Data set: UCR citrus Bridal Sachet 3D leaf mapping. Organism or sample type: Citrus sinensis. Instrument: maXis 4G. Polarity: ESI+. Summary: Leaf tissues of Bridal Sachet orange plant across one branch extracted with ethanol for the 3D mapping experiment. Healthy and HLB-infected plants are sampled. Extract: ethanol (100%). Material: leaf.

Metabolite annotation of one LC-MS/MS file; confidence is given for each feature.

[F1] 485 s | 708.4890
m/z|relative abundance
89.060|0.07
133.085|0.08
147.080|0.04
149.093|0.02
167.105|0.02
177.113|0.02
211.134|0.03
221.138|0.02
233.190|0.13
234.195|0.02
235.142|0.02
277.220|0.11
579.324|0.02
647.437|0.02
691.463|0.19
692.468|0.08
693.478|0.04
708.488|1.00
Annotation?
Ion C36H70NO12+, likely [M+NH4]+ of C36H66O12; structure open. Estimated probability 0.92.
Candidates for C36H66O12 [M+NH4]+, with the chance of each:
  0.51 Octoxynol-11, CC(C)(C)CC(C)(C)c1ccc(OCCOCCOCCOCCOCCOCCOCCOCCOCCOCCOCCO)cc1
  0.11 CCCCCCCCc1ccc(OCCOCCOCCOCCOCCOCCOCCOCCOCCOCCOCCO)cc1
  0.38 not listed
Assigned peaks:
  m/z 708.488 C36H70NO12+ (precursor)
  m/z 691.463 C36H67O12+ loss of NH3
  m/z 647.437 C34H63O11+ loss of C2H7NO
  m/z 221.138 C10H21O5+
  m/z 211.134 C12H19O3+
  m/z 167.105 C10H15O2+
  m/z 147.080 C10H11O+
  m/z 89.060 C4H9O2+

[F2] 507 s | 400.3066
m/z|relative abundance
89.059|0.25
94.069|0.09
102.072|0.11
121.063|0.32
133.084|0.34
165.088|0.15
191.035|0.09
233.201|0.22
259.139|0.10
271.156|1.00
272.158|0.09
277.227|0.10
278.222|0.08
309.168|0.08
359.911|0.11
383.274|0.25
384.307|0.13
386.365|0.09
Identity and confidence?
Ion formula C22H42NO5+; adduct and structure open. Estimated probability 0.97.
Assigned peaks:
  m/z 271.156 C14H23O5+ loss of C8H19N
  m/z 121.063 C8H9O+

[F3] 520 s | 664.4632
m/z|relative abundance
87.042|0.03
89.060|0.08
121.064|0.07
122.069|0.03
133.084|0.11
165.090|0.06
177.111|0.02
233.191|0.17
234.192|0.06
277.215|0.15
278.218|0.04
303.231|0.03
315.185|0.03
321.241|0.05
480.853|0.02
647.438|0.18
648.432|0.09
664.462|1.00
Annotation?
Ion formula C34H66NO11+; adduct and structure open. Estimated probability 0.99.
Assigned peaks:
  m/z 664.462 C34H66NO11+ (precursor)
  m/z 648.432 C33H62NO11+ loss of CH4
  m/z 647.438 C34H63O11+ loss of NH3
  m/z 321.241 C20H33O3+
  m/z 303.231 C20H31O2+
  m/z 277.215 C18H29O2+
  m/z 165.090 C10H13O2+
  m/z 121.064 C8H9O+
  m/z 89.060 C4H9O2+
  m/z 87.042 C4H7O2+

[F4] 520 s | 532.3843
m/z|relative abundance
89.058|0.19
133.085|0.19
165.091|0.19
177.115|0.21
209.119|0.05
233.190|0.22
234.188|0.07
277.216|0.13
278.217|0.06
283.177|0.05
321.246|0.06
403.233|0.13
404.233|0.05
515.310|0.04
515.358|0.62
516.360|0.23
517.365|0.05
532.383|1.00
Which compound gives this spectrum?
Ion formula C28H54NO8+; adduct and structure open. Estimated probability 1.00.
Assigned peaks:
  m/z 532.383 C28H54NO8+ (precursor)
  m/z 515.358 C28H51O8+ loss of NH3
  m/z 403.233 C20H35O8+ loss of C8H19N
  m/z 277.216 C18H29O2+
  m/z 165.091 C10H13O2+

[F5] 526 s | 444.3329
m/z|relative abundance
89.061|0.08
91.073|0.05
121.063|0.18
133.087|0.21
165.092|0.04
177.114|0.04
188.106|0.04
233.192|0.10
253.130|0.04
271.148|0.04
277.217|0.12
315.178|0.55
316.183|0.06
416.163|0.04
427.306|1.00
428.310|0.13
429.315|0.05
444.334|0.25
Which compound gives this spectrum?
Ion formula C24H46NO6+; adduct and structure open. Estimated probability 0.99.
Assigned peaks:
  m/z 444.334 C24H46NO6+ (precursor)
  m/z 427.306 C24H43O6+ loss of NH3
  m/z 315.178 C16H27O6+ loss of C8H19N
  m/z 188.106 C12H14NO+
  m/z 121.063 C8H9O+
